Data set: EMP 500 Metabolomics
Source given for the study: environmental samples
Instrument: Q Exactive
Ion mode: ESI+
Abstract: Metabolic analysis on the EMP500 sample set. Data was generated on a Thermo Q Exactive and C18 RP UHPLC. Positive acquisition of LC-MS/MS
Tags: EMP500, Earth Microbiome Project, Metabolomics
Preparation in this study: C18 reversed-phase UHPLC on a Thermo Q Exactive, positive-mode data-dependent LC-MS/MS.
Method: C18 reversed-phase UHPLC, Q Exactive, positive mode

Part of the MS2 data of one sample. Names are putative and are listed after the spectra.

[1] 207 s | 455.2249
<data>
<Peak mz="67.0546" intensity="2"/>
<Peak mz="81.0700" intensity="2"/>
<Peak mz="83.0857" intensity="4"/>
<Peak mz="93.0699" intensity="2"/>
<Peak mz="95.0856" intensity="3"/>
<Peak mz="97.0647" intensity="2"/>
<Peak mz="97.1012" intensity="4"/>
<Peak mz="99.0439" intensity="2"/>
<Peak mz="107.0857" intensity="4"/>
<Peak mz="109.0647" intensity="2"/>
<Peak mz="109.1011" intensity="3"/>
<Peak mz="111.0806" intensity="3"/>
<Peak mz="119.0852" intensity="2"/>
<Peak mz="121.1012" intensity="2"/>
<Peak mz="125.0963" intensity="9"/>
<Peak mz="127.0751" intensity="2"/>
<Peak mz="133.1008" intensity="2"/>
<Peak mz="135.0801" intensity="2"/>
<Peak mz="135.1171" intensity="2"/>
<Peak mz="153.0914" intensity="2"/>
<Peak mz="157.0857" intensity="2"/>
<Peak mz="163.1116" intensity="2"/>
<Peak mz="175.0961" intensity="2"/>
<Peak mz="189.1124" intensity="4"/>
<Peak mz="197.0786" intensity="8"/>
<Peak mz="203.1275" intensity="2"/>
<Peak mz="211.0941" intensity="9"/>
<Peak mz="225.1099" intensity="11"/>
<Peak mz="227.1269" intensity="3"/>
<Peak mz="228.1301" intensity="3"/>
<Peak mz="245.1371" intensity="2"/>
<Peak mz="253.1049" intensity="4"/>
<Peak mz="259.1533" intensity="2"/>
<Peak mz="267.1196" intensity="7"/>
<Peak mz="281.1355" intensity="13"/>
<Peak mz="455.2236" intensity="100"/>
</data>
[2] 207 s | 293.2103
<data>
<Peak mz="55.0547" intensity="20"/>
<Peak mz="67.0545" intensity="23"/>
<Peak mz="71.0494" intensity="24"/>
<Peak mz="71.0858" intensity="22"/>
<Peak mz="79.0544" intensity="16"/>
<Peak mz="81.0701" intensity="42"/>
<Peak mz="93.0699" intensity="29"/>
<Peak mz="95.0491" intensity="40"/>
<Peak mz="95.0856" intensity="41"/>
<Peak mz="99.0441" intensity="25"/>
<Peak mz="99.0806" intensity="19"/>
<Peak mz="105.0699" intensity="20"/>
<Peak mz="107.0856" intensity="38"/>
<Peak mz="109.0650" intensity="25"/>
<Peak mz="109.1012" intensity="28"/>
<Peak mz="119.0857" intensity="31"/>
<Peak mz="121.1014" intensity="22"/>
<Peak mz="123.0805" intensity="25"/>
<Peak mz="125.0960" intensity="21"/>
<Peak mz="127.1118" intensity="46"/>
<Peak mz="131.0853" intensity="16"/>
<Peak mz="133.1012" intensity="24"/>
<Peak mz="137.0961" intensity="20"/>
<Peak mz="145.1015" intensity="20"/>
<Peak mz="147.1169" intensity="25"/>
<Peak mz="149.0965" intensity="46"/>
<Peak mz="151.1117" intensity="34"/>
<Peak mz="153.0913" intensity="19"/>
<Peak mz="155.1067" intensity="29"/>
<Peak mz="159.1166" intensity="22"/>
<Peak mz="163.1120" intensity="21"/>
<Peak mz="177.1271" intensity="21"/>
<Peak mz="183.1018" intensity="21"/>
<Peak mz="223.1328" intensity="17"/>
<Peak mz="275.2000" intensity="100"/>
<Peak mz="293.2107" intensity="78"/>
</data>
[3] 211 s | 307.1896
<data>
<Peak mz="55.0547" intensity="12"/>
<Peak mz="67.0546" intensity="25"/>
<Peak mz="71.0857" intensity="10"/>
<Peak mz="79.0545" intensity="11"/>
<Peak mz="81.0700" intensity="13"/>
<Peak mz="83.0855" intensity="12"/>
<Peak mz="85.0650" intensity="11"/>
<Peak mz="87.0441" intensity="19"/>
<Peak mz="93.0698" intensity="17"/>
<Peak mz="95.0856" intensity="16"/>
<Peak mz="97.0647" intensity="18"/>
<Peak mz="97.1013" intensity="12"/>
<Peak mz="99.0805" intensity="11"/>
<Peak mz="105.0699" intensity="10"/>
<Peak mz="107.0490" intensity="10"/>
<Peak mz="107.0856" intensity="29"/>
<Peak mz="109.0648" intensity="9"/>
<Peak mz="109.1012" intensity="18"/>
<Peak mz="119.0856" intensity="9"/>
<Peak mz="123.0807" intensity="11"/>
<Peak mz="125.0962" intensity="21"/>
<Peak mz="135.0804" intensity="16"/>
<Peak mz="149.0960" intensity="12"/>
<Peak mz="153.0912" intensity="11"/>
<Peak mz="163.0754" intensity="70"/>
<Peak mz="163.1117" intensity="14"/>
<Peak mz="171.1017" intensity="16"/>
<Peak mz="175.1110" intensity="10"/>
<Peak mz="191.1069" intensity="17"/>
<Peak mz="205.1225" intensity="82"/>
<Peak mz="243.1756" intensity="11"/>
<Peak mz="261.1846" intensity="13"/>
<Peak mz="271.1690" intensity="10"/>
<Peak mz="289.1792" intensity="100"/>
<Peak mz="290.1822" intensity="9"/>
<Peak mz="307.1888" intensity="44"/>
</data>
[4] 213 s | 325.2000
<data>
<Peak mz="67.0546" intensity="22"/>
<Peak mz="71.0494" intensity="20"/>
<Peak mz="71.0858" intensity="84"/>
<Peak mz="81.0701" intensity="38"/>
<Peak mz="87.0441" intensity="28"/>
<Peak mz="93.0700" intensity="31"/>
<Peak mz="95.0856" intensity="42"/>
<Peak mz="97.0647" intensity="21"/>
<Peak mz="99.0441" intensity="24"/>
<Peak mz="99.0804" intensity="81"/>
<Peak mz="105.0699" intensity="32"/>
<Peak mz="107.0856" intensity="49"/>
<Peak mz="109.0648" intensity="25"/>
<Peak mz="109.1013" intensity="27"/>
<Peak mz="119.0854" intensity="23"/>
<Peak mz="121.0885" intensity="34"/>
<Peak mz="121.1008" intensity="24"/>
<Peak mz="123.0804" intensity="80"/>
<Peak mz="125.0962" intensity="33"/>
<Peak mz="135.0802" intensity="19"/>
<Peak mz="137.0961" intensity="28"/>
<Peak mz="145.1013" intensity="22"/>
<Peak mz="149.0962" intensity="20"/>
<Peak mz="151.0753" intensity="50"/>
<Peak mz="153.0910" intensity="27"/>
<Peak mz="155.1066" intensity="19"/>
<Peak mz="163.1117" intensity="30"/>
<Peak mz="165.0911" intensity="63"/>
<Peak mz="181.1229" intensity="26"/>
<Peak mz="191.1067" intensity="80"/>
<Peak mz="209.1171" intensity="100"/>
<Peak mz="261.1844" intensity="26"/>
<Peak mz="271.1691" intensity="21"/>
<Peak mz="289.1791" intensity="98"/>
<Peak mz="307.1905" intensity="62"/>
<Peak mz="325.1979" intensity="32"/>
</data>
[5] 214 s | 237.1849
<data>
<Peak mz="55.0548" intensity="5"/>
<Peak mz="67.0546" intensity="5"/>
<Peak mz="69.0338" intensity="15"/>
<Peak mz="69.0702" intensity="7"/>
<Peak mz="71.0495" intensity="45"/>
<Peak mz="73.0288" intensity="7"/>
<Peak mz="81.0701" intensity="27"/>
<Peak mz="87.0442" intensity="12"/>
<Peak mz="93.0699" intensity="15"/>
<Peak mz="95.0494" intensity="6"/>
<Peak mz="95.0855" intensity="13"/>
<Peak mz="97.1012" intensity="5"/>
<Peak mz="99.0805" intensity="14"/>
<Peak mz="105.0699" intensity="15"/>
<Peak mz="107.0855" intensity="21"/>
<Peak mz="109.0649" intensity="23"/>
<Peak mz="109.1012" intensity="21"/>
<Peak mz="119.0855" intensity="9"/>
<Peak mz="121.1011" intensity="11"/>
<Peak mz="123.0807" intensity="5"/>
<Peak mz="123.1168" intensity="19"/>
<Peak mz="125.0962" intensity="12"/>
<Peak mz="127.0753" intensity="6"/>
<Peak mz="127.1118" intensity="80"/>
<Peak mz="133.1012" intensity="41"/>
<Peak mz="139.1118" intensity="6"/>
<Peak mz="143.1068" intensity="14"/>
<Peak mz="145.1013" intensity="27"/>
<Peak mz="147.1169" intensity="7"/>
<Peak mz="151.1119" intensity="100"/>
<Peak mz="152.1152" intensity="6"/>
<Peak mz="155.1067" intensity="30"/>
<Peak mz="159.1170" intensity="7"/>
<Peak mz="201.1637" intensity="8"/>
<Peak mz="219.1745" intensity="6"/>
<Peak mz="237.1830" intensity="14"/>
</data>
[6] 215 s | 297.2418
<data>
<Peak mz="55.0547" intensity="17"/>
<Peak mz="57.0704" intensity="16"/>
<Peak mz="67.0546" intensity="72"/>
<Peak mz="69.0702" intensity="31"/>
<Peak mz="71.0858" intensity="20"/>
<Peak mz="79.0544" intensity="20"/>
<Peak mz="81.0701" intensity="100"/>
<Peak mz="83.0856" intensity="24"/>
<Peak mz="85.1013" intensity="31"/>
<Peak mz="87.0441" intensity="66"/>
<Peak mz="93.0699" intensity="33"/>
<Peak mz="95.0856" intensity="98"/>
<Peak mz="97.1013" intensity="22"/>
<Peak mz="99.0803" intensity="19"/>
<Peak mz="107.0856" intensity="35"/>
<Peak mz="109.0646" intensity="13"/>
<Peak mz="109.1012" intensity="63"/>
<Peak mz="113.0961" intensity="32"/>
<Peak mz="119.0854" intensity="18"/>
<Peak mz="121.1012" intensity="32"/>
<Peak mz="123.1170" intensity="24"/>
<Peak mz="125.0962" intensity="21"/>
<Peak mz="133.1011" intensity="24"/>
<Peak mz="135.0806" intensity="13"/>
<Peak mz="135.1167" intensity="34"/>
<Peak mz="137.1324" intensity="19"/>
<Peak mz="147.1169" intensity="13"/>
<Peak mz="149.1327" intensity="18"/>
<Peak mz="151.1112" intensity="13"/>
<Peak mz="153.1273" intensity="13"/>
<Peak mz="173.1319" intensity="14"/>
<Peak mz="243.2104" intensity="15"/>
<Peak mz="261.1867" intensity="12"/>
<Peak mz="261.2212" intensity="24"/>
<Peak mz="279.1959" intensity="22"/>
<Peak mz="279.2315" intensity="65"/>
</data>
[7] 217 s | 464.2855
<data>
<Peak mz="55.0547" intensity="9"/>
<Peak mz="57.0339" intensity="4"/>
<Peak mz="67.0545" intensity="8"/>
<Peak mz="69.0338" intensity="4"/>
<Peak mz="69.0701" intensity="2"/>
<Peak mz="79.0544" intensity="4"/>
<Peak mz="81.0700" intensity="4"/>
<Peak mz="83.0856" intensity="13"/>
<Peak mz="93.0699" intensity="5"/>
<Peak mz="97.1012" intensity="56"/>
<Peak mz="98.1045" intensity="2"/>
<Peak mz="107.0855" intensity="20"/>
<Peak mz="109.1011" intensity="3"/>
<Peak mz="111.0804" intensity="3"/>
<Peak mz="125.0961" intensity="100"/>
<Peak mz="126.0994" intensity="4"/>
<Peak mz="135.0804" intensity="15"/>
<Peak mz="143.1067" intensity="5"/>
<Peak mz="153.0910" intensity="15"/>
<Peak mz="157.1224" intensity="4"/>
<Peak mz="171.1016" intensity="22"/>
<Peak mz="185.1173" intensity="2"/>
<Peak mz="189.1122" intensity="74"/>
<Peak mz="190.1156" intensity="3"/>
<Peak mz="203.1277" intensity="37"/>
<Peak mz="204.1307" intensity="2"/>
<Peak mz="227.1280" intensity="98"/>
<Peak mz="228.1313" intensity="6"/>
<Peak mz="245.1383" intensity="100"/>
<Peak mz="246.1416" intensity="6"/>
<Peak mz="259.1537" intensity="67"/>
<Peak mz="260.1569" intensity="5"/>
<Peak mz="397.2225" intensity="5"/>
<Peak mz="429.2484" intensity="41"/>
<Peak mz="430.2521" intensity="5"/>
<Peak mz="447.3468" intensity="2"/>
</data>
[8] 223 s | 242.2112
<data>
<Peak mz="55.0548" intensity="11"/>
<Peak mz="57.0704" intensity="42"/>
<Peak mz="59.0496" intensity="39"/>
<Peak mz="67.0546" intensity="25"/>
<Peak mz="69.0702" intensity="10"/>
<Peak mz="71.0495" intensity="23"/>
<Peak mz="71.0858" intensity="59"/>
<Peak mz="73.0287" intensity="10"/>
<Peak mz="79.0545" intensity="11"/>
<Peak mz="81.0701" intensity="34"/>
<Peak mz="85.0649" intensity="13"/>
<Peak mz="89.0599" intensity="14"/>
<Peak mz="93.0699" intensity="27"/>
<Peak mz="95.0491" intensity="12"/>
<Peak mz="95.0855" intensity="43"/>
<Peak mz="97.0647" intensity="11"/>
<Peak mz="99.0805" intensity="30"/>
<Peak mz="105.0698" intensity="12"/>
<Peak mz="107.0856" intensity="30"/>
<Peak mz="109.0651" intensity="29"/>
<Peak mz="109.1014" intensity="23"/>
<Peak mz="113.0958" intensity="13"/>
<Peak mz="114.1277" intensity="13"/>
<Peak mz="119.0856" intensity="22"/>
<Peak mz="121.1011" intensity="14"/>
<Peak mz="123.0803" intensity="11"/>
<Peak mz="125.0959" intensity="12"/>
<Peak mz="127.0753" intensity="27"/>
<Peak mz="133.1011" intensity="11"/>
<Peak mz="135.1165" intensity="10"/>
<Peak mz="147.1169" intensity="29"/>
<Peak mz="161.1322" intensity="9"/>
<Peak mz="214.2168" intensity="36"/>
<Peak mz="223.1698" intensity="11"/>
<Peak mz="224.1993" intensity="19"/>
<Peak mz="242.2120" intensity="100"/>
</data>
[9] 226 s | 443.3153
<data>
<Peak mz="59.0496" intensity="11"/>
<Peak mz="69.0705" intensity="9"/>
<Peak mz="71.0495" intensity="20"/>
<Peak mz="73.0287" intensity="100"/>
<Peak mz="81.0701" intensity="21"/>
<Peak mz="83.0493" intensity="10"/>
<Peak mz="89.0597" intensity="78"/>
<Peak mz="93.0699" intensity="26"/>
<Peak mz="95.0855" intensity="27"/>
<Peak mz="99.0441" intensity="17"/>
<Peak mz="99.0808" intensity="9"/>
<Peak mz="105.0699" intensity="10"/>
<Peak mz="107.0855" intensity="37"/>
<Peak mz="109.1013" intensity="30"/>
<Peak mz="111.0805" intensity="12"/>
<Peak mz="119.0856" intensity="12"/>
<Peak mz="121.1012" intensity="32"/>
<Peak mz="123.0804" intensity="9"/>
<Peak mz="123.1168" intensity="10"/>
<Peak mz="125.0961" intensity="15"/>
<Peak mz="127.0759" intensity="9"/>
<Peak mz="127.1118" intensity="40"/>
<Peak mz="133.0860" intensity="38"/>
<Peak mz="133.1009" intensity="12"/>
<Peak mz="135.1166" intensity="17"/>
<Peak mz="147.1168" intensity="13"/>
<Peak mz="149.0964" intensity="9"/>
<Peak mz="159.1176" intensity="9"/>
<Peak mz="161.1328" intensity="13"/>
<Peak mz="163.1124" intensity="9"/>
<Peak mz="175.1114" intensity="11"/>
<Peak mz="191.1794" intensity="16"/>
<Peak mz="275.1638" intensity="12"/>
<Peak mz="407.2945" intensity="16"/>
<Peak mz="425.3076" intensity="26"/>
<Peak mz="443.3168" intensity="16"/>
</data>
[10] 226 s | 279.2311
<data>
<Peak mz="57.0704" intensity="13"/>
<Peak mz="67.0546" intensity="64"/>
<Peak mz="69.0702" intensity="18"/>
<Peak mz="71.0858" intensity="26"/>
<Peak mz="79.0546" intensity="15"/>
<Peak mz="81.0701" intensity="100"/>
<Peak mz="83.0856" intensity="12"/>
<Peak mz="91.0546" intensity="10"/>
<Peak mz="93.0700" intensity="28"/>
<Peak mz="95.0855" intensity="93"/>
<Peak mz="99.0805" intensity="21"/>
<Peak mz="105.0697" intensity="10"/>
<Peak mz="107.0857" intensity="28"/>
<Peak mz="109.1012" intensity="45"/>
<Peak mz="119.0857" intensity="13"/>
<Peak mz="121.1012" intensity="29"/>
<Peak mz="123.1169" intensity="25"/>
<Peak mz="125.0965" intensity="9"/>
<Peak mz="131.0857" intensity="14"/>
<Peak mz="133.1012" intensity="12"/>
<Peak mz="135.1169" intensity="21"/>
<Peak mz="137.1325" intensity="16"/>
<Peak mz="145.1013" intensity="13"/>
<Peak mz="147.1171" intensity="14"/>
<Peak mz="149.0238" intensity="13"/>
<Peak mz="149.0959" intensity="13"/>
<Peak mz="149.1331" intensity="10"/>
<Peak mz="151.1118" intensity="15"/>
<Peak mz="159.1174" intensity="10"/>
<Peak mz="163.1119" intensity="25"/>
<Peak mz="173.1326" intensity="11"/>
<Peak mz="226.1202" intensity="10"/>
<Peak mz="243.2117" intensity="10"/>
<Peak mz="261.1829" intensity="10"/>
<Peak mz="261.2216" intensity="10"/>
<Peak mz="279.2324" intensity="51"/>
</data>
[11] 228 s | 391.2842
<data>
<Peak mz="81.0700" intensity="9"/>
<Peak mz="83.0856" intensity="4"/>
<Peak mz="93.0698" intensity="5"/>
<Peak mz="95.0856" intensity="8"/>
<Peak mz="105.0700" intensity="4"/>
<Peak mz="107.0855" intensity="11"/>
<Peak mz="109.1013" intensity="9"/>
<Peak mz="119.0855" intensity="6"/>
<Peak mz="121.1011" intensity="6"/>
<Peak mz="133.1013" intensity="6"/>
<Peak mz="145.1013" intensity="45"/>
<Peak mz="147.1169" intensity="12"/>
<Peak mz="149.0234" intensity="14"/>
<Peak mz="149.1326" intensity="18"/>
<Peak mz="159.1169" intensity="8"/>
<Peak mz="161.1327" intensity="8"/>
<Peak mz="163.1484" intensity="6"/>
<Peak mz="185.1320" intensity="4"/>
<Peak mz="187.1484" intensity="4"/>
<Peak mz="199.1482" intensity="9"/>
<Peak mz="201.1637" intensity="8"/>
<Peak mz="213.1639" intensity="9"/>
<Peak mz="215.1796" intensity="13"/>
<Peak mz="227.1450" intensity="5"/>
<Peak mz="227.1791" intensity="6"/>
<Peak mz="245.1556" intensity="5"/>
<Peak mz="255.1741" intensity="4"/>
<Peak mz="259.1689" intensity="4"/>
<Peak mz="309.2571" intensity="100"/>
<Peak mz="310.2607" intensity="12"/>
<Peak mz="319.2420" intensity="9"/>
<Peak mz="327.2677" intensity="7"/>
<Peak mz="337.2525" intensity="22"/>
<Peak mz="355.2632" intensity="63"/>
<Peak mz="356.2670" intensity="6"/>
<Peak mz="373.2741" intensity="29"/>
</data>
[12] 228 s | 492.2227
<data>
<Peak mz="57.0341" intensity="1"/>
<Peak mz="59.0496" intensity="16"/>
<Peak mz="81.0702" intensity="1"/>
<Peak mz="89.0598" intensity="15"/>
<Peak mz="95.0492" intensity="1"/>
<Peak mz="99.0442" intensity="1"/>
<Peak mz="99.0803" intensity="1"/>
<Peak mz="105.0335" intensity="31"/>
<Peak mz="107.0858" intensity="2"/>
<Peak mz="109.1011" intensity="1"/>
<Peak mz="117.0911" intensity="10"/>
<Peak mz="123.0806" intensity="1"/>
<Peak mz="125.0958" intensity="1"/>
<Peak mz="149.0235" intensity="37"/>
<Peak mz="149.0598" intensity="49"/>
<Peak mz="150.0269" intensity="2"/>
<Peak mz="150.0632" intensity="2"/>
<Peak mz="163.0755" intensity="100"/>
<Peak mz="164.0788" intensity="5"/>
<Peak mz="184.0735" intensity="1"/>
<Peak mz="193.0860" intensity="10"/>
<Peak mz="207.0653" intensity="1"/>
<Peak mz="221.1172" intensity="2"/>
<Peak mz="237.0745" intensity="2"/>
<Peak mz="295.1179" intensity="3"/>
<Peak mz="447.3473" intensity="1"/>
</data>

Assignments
1 (455.2249): Ion C21H36NaO9+, likely [M+Na]+ of C21H36O9; structure open.
Fragment ions: 455.2236 C21H36NaO9+ (precursor) | 281.1355 C13H22NaO5+ loss of C8H14O4 | 267.1196 C12H20NaO5+ loss of C9H16O4 | 259.1533 C13H23O5+ loss of C8H13NaO4 | 253.1049 C11H18NaO5+ | 227.1269 C12H19O4+ | 225.1099 C10H18NaO4+ | 211.0941 C9H16NaO4+ | 203.1275 C10H19O4+ | 197.0786 C8H14NaO4+ | 189.1124 C9H17O4+ | 175.0961 C8H15O4+ | 163.1116 C11H15O+ | 157.0857 C8H13O3+ | 153.0914 C9H13O2+ | 135.1171 C10H15+ | 135.0801 C9H11O+ | 133.1008 C10H13+ | 127.0751 C7H11O2+ | 125.0963 C8H13O+ | 121.1012 C9H13+ | 119.0852 C9H11+ | 111.0806 C7H11O+ | 109.1011 C8H13+ | 109.0647 C7H9O+ | 107.0857 C8H11+ | 99.0439 C5H7O2+ | 97.1012 C7H13+ | 97.0647 C6H9O+ | 95.0856 C7H11+ | 93.0699 C7H9+ | 83.0857 C6H11+ | 81.0700 C6H9+ | 67.0546 C5H7+
2 (293.2103): Ion formula C18H29O3+; adduct and structure open. Class: Fatty Acyls.
Fragment ions: 293.2107 C18H29O3+ (precursor) | 275.2000 C18H27O2+ loss of H2O | 223.1328 C13H19O3+ loss of C5H10 | 183.1018 C10H15O3+ loss of C8H14 | 177.1271 C12H17O+ loss of C6H12O2 | 163.1120 C11H15O+ loss of C7H14O2 | 159.1166 C12H15+ loss of C6H14O3 | 155.1067 C9H15O2+ loss of C9H14O | 153.0913 C9H13O2+ loss of C9H16O | 151.1117 C10H15O+ loss of C8H14O2 | 149.0965 C10H13O+ loss of C8H16O2 | 147.1169 C11H15+ loss of C7H14O3 | 145.1015 C11H13+ loss of C7H16O3 | 137.0961 C9H13O+ loss of C9H16O2 | 133.1012 C10H13+ loss of C8H16O3 | 131.0853 C10H11+ loss of C8H18O3 | 127.1118 C8H15O+ loss of C10H14O2 | 125.0960 C8H13O+ loss of C10H16O2 | 123.0805 C8H11O+ loss of C10H18O2 | 121.1014 C9H13+ loss of C9H16O3 | 119.0857 C9H11+ loss of C9H18O3 | 109.1012 C8H13+ loss of C10H16O3 | 109.0650 C7H9O+ loss of C11H20O2 | 107.0856 C8H11+ loss of C10H18O3 | 105.0699 C8H9+ loss of C10H20O3 | 99.0806 C6H11O+ loss of C12H18O2 | 99.0441 C5H7O2+ loss of C13H22O | 95.0856 C7H11+ loss of C11H18O3 | 95.0491 C6H7O+ loss of C12H22O2 | 93.0699 C7H9+ | 81.0701 C6H9+ | 79.0544 C6H7+ | 71.0858 C5H11+ | 71.0494 C4H7O+ | 67.0545 C5H7+ | 55.0547 C4H7+
3 (307.1896): Ion formula C18H27O4+; adduct and structure open.
Fragment ions: 307.1888 C18H27O4+ (precursor) | 289.1792 C18H25O3+ loss of H2O | 271.1690 C18H23O2+ loss of 2 H2O | 261.1846 C17H25O2+ loss of CH2O2 | 243.1756 C17H23O+ loss of CH2O2 + H2O | 205.1225 C13H17O2+ loss of C5H10O2 | 191.1069 C12H15O2+ loss of C6H12O2 | 175.1110 C12H15O+ loss of C6H12O3 | 171.1017 C9H15O3+ loss of C9H12O | 163.1117 C11H15O+ loss of C7H12O3 | 163.0754 C10H11O2+ loss of C8H16O2 | 153.0912 C9H13O2+ loss of C9H14O2 | 149.0960 C10H13O+ loss of C8H14O3 | 135.0804 C9H11O+ loss of C9H16O3 | 125.0962 C8H13O+ loss of C10H14O3 | 123.0807 C8H11O+ loss of C10H16O3 | 119.0856 C9H11+ loss of C9H16O4 | 109.1012 C8H13+ loss of C10H14O4 | 109.0648 C7H9O+ loss of C11H18O3 | 107.0856 C8H11+ | 107.0490 C7H7O+ | 105.0699 C8H9+ | 99.0805 C6H11O+ | 97.1013 C7H13+ | 97.0647 C6H9O+ | 95.0856 C7H11+ | 93.0698 C7H9+ | 87.0441 C4H7O2+ | 85.0650 C5H9O+ | 83.0855 C6H11+ | 81.0700 C6H9+ | 79.0545 C6H7+ | 71.0857 C5H11+ | 67.0546 C5H7+ | 55.0547 C4H7+
4 (325.2000): Ion formula C18H29O5+; adduct and structure open.
Fragment ions: 325.1979 C18H29O5+ (precursor) | 307.1905 C18H27O4+ loss of H2O | 289.1791 C18H25O3+ loss of 2 H2O | 271.1691 C18H23O2+ loss of 3 H2O | 261.1844 C17H25O2+ loss of CH2O2 + H2O | 209.1171 C12H17O3+ loss of C6H12O2 | 191.1067 C12H15O2+ loss of C6H14O3 | 181.1229 C11H17O2+ loss of C7H12O3 | 165.0911 C10H13O2+ loss of C8H16O3 | 163.1117 C11H15O+ loss of C7H14O4 | 155.1066 C9H15O2+ loss of C9H14O3 | 153.0910 C9H13O2+ loss of C9H16O3 | 151.0753 C9H11O2+ loss of C9H18O3 | 149.0962 C10H13O+ loss of C8H16O4 | 145.1013 C11H13+ loss of C7H16O5 | 137.0961 C9H13O+ loss of C9H16O4 | 135.0802 C9H11O+ loss of C9H18O4 | 125.0962 C8H13O+ | 123.0804 C8H11O+ | 121.1008 C9H13+ | 119.0854 C9H11+ | 109.1013 C8H13+ | 109.0648 C7H9O+ | 107.0856 C8H11+ | 105.0699 C8H9+ | 99.0804 C6H11O+ | 99.0441 C5H7O2+ | 97.0647 C6H9O+ | 95.0856 C7H11+ | 93.0700 C7H9+ | 87.0441 C4H7O2+ | 81.0701 C6H9+ | 71.0858 C5H11+ | 71.0494 C4H7O+ | 67.0546 C5H7+
5 (237.1849): Ion formula C15H25O2+; adduct and structure open.
Fragment ions: 237.1830 C15H25O2+ (precursor) | 219.1745 C15H23O+ loss of H2O | 201.1637 C15H21+ loss of 2 H2O | 159.1170 C12H15+ loss of C3H10O2 | 155.1067 C9H15O2+ loss of C6H10 | 151.1119 C10H15O+ loss of C5H10O | 147.1169 C11H15+ loss of C4H10O2 | 143.1068 C8H15O2+ loss of C7H10 | 139.1118 C9H15O+ loss of C6H10O | 133.1012 C10H13+ loss of C5H12O2 | 127.1118 C8H15O+ loss of C7H10O | 127.0753 C7H11O2+ loss of C8H14 | 125.0962 C8H13O+ loss of C7H12O | 123.1168 C9H15+ loss of C6H10O2 | 123.0807 C8H11O+ loss of C7H14O | 121.1011 C9H13+ loss of C6H12O2 | 119.0855 C9H11+ loss of C6H14O2 | 109.1012 C8H13+ loss of C7H12O2 | 109.0649 C7H9O+ loss of C8H16O | 107.0855 C8H11+ loss of C7H14O2 | 105.0699 C8H9+ loss of C7H16O2 | 99.0805 C6H11O+ loss of C9H14O | 97.1012 C7H13+ loss of C8H12O2 | 95.0855 C7H11+ loss of C8H14O2 | 95.0494 C6H7O+ loss of C9H18O | 93.0699 C7H9+ loss of C8H16O2 | 87.0442 C4H7O2+ loss of C11H18 | 81.0701 C6H9+ loss of C9H16O2 | 73.0288 C3H5O2+ loss of C12H20 | 71.0495 C4H7O+ loss of C11H18O | 69.0702 C5H9+ loss of C10H16O2 | 69.0338 C4H5O+ loss of C11H20O | 67.0546 C5H7+ loss of C10H18O2 | 55.0548 C4H7+ loss of C11H18O2
6 (297.2418): Ion C18H33O3+, likely [M+H]+ of C18H32O3; structure open.
Fragment ions: 279.2315 C18H31O2+ loss of H2O | 261.2212 C18H29O+ loss of 2 H2O | 243.2104 C18H27+ loss of 3 H2O | 153.1273 C10H17O+ loss of C8H16O2 | 151.1112 C10H15O+ loss of C8H18O2 | 149.1327 C11H17+ loss of C7H16O3 | 147.1169 C11H15+ loss of C7H18O3 | 137.1324 C10H17+ loss of C8H16O3 | 135.1167 C10H15+ loss of C8H18O3 | 135.0806 C9H11O+ loss of C9H22O2 | 133.1011 C10H13+ loss of C8H20O3 | 125.0962 C8H13O+ loss of C10H20O2 | 123.1170 C9H15+ loss of C9H18O3 | 121.1012 C9H13+ loss of C9H20O3 | 119.0854 C9H11+ loss of C9H22O3 | 113.0961 C7H13O+ loss of C11H20O2 | 109.1012 C8H13+ loss of C10H20O3 | 109.0646 C7H9O+ loss of C11H24O2 | 107.0856 C8H11+ loss of C10H22O3 | 99.0803 C6H11O+ loss of C12H22O2 | 97.1013 C7H13+ | 95.0856 C7H11+ | 93.0699 C7H9+ | 87.0441 C4H7O2+ | 85.1013 C6H13+ | 83.0856 C6H11+ | 81.0701 C6H9+ | 79.0544 C6H7+ | 71.0858 C5H11+ | 69.0702 C5H9+ | 67.0546 C5H7+ | 57.0704 C4H9+ | 55.0547 C4H7+
7 (464.2855): Ion C22H42NO9+, likely [M+NH4]+ of C22H38O9; structure open.
Fragment ions: 429.2484 C22H37O8+ loss of H2O + NH3 | 397.2225 C21H33O7+ loss of CH9NO2 | 259.1537 C13H23O5+ | 245.1383 C12H21O5+ | 227.1280 C12H19O4+ | 203.1277 C10H19O4+ | 189.1122 C9H17O4+ | 171.1016 C9H15O3+ | 153.0910 C9H13O2+ | 143.1067 C8H15O2+ | 135.0804 C9H11O+ | 125.0961 C8H13O+ | 107.0855 C8H11+ | 97.1012 C7H13+ | 93.0699 C7H9+ | 83.0856 C6H11+ | 79.0544 C6H7+ | 67.0545 C5H7+ | 57.0339 C3H5O+ | 55.0547 C4H7+
Chance of each structure for C22H38O9 [M+NH4]+: COC(=O)CCCCCCCC(=O)OCC(O)COC(=O)CCCCCCCC(=O)O (in silico) 5% | COC(=O)CCCCCCCC(=O)OC(CO)COC(=O)CCCCCCCC(=O)O (in silico) 4% | COC(=O)CCCCCCCC(=O)OCC(CO)OC(=O)CCCCCCCC(=O)O (in silico) 4% | other 87%
8 (242.2112): Ion formula C14H28NO2+; adduct and structure open.
Fragment ions: 242.2120 C14H28NO2+ (precursor) | 214.2168 C13H28NO+ loss of CO | 161.1322 C12H17+ loss of C2H11NO2 | 147.1169 C11H15+ loss of C3H13NO2 | 133.1011 C10H13+ loss of C4H15NO2 | 127.0753 C7H11O2+ loss of C7H17N | 125.0959 C8H13O+ loss of C6H15NO | 123.0803 C8H11O+ loss of C6H17NO | 121.1011 C9H13+ loss of C5H15NO2 | 119.0856 C9H11+ loss of C5H17NO2 | 113.0958 C7H13O+ loss of C7H15NO | 109.1014 C8H13+ loss of C6H15NO2 | 109.0651 C7H9O+ loss of C7H19NO | 107.0856 C8H11+ loss of C6H17NO2 | 105.0698 C8H9+ loss of C6H19NO2 | 99.0805 C6H11O+ loss of C8H17NO | 97.0647 C6H9O+ loss of C8H19NO | 95.0855 C7H11+ loss of C7H17NO2 | 95.0491 C6H7O+ loss of C8H21NO | 93.0699 C7H9+ loss of C7H19NO2 | 85.0649 C5H9O+ loss of C9H19NO | 81.0701 C6H9+ loss of C8H19NO2 | 79.0545 C6H7+ loss of C8H21NO2 | 73.0287 C3H5O2+ loss of C11H23N | 71.0858 C5H11+ loss of C9H17NO2 | 71.0495 C4H7O+ loss of C10H21NO | 69.0702 C5H9+ loss of C9H19NO2 | 67.0546 C5H7+ loss of C9H21NO2 | 59.0496 C3H7O+ loss of C11H21NO | 57.0704 C4H9+ loss of C10H19NO2 | 55.0548 C4H7+ loss of C10H21NO2
9 (443.3153): Ion formula C28H43O4+; adduct and structure open.
Fragment ions: 443.3168 C28H43O4+ (precursor) | 407.2945 C28H39O2+ loss of 2 H2O | 275.1638 C17H23O3+ loss of C11H20O | 191.1794 C14H23+ | 175.1114 C12H15O+ | 163.1124 C11H15O+ | 161.1328 C12H17+ | 159.1176 C12H15+ | 149.0964 C10H13O+ | 147.1168 C11H15+ | 135.1166 C10H15+ | 133.1009 C10H13+ | 127.1118 C8H15O+ | 127.0759 C7H11O2+ | 125.0961 C8H13O+ | 123.1168 C9H15+ | 123.0804 C8H11O+ | 121.1012 C9H13+ | 119.0856 C9H11+ | 111.0805 C7H11O+ | 109.1013 C8H13+ | 107.0855 C8H11+ | 105.0699 C8H9+ | 99.0808 C6H11O+ | 99.0441 C5H7O2+ | 95.0855 C7H11+ | 93.0699 C7H9+ | 83.0493 C5H7O+ | 81.0701 C6H9+ | 73.0287 C3H5O2+ | 71.0495 C4H7O+ | 69.0705 C5H9+ | 59.0496 C3H7O+
10 (279.2311): Ion formula C18H31O2+; adduct and structure open. Class: Fatty Acyls.
Fragment ions: 279.2324 C18H31O2+ (precursor) | 261.2216 C18H29O+ loss of H2O | 243.2117 C18H27+ loss of 2 H2O | 163.1119 C11H15O+ loss of C7H16O | 151.1118 C10H15O+ loss of C8H16O | 149.1331 C11H17+ loss of C7H14O2 | 149.0959 C10H13O+ loss of C8H18O | 147.1171 C11H15+ loss of C7H16O2 | 145.1013 C11H13+ loss of C7H18O2 | 137.1325 C10H17+ loss of C8H14O2 | 135.1169 C10H15+ loss of C8H16O2 | 133.1012 C10H13+ loss of C8H18O2 | 131.0857 C10H11+ loss of C8H20O2 | 125.0965 C8H13O+ loss of C10H18O | 123.1169 C9H15+ loss of C9H16O2 | 121.1012 C9H13+ loss of C9H18O2 | 119.0857 C9H11+ loss of C9H20O2 | 109.1012 C8H13+ loss of C10H18O2 | 107.0857 C8H11+ loss of C10H20O2 | 105.0697 C8H9+ loss of C10H22O2 | 99.0805 C6H11O+ loss of C12H20O | 95.0855 C7H11+ loss of C11H20O2 | 93.0700 C7H9+ loss of C11H22O2 | 91.0546 C7H7+ loss of C11H24O2 | 83.0856 C6H11+ loss of C12H20O2 | 81.0701 C6H9+ loss of C12H22O2 | 79.0546 C6H7+ | 71.0858 C5H11+ | 69.0702 C5H9+ | 67.0546 C5H7+ | 57.0704 C4H9+
11 (391.2842): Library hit: 12-Ketolithocholic acid; C24H38O4; [M+H]+; CC(CCC(=O)O)C1CCC2C3CCC4CC(O)CCC4(C)C3CC(=O)C12C. Class: Steroids and steroid derivatives.
Fragment ions: 373.2741 C24H37O3+ loss of H2O | 355.2632 C24H35O2+ loss of 2 H2O | 337.2525 C24H33O+ loss of 3 H2O | 327.2677 C23H35O+ loss of CH2O2 + H2O | 319.2420 C24H31+ loss of H8O4 | 309.2571 C23H33+ loss of CH6O4 | 259.1689 C17H23O2+ loss of C7H16O2 | 227.1791 C17H23+ loss of C7H16O4 | 215.1796 C16H23+ loss of C8H16O4 | 213.1639 C16H21+ loss of C8H18O4 | 201.1637 C15H21+ loss of C9H18O4 | 199.1482 C15H19+ loss of C9H20O4 | 187.1484 C14H19+ | 185.1320 C14H17+ | 163.1484 C12H19+ | 161.1327 C12H17+ | 159.1169 C12H15+ | 149.1326 C11H17+ | 147.1169 C11H15+ | 145.1013 C11H13+ | 133.1013 C10H13+ | 121.1011 C9H13+ | 119.0855 C9H11+ | 109.1013 C8H13+ | 107.0855 C8H11+ | 105.0700 C8H9+ | 95.0856 C7H11+ | 93.0698 C7H9+ | 83.0856 C6H11+ | 81.0700 C6H9+
12 (492.2227): Ion C25H34NO9+, likely [M+NH4]+ of C25H30O9; structure open. Class: Benzene and substituted derivatives.
Fragment ions: 193.0860 C11H13O3+ | 163.0755 C10H11O2+ | 149.0598 C9H9O2+ | 149.0235 C8H5O3+ | 117.0911 C6H13O2+ | 105.0335 C7H5O+ | 89.0598 C4H9O2+ | 59.0496 C3H7O+
